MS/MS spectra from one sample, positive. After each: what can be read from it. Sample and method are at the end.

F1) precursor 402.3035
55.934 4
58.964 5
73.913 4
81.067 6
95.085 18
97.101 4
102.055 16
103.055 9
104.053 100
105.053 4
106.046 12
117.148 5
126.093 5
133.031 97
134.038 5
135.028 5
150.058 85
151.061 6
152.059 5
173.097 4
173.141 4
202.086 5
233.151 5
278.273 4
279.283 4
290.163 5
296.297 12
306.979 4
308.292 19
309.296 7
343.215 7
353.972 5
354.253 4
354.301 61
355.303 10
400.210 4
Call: C22H44NO3S+; most likely C22H43NO3S as [M+H]+. No structure assigned. Class: Carboxylic acids and derivatives. (p = 0.97). Elutes at 8.3 min.
Peak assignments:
  95.085 C7H11+
  97.101 C7H13+
  102.055 C4H8NO2+
  104.053 C4H10NS+
  133.031 C5H9O2S+
  150.058 C5H12NO2S+
  354.301 C21H40NO3+ (CH4S lost)

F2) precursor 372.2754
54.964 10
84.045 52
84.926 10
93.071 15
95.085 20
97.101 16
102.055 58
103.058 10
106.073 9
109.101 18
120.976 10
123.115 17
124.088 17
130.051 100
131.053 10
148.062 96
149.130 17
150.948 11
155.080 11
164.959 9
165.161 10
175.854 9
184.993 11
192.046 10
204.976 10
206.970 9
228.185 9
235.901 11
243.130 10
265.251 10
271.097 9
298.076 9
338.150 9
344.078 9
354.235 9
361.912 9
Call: Ion formula C20H38NO5+; adduct and structure open. Class: Carboxylic acids and derivatives. (p = 1.00). Elutes at 6.8 min.
Peak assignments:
  84.045 C4H6NO+
  95.085 C7H11+
  97.101 C7H13+
  102.055 C4H8NO2+
  109.101 C8H13+
  130.051 C5H8NO3+
  265.251 C18H33O+ (C2H5NO4 lost)

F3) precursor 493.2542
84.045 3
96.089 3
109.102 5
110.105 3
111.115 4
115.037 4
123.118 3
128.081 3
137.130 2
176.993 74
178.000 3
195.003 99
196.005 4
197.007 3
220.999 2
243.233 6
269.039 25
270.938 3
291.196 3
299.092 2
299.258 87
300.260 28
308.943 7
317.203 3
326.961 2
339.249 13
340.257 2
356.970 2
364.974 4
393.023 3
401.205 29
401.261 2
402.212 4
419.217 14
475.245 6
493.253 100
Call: Lipid LPG 15:0 (C21H43O9P, [M+Na]+); chains and positions are not fixed. (p = 0.90). Elutes at 6.3 min.
Peak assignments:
  109.102 C8H13+
  176.993 C3H7NaO5P+
  195.003 C3H9NaO6P+
  243.233 C15H31O2+
  269.039 C6H15NaO8P+
  299.258 C18H35O3+ (C3H8NaO6P lost)
  339.249 C18H36NaO4+ (C3H7O5P lost)
  401.205 C18H35NaO6P+ (C3H8O3 lost)
  475.245 C21H41NaO8P+ (H2O lost)
  493.253 precursor

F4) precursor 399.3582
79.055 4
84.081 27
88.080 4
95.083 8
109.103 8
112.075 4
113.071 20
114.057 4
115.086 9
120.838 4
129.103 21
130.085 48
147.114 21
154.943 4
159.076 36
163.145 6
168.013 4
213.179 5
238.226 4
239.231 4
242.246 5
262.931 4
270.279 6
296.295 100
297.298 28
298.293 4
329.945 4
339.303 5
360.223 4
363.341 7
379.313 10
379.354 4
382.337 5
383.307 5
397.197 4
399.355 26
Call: C23H47N2O3+; most likely C23H46N2O3 as [M+H]+. No structure assigned. Class: Carboxylic acids and derivatives. (p = 0.90). Elutes at 6.4 min.
Possible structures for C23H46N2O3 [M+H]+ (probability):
  pendecamaine, CCCCCCCCCCCCCCCC(=O)NCCC[N+](C)(C)CC(=O)[O-] 8%
  Lys-C17:0, CCCCCCCCCCCCCCCCC(=O)NC(CCCCN)C(=O)O (in silico) 4%
  none of these 88%
Peak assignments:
  84.081 C5H10N+
  112.075 C6H10NO+
  113.071 C5H9N2O+
  115.086 C5H11N2O+
  130.085 C6H12NO2+
  159.076 C6H11N2O3+
  270.279 C17H36NO+ (C6H11NO2 lost)
  296.295 C19H38NO+ (C4H9NO2 lost)
  399.355 precursor

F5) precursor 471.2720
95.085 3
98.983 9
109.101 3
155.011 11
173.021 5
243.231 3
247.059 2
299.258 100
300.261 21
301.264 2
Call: Lipid LPG 15:0 (C21H43O9P, [M+H]+); chains and positions are not fixed. (p = 0.96). Elutes at 6.3 min.
Peak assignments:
  98.983 H4O4P+
  155.011 C3H8O5P+
  173.021 C3H10O6P+
  299.258 C18H35O3+ (C3H9O6P lost)

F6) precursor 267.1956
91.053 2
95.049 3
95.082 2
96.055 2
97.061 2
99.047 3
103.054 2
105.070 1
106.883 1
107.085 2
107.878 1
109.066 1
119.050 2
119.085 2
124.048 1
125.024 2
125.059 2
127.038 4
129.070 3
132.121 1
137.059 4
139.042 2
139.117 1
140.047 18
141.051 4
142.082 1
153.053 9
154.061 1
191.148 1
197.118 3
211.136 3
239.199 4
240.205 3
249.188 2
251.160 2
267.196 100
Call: Ion formula C16H27O3+; adduct and structure open. (p = 0.97). Elutes at 7.4 min.
Possible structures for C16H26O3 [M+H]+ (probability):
  4-hydroxy-6-(2-methyldecyl)-pyran-2-one, CCCCCCCCC(C)Cc1cc(O)cc(=O)o1 21%
  4-hydroxy-6-undecylpyran-2-one, CCCCCCCCCCCc1cc(O)cc(=O)o1 5%
  3-hexyl-4-hydroxy-6-pentyl-2H-pyran-2-one, CCCCCCc1c(O)cc(CCCCC)oc1=O 5%
  none of these 69%
Peak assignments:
  91.053 C7H7+ (C9H20O3 lost)
  95.049 C6H7O+ (C10H20O2 lost)
  103.054 C8H7+ (C8H20O3 lost)
  105.070 C8H9+ (C8H18O3 lost)
  107.085 C8H11+ (C8H16O3 lost)
  119.085 C9H11+ (C7H16O3 lost)
  125.059 C7H9O2+ (C9H18O lost)
  129.070 C10H9+ (C6H18O3 lost)
  137.059 C8H9O2+ (C8H18O lost)
  140.047 C7H8O3+•
  153.053 C8H9O3+ (C8H18 lost)
  239.199 C15H27O2+ (CO lost)
  267.196 precursor

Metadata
Listed for the study as a whole: Staphylococcus aureus, Staphylococcus haemolyticus, Acinetobacter pittii, Pantoea conspicua
Acquired on: maXis
Extract: 50% methanol
Material: bacterial isolate extract
Method: C18 reversed phase, positive mode, maXis Impact
Title: Metabolome vs Metagenome Project
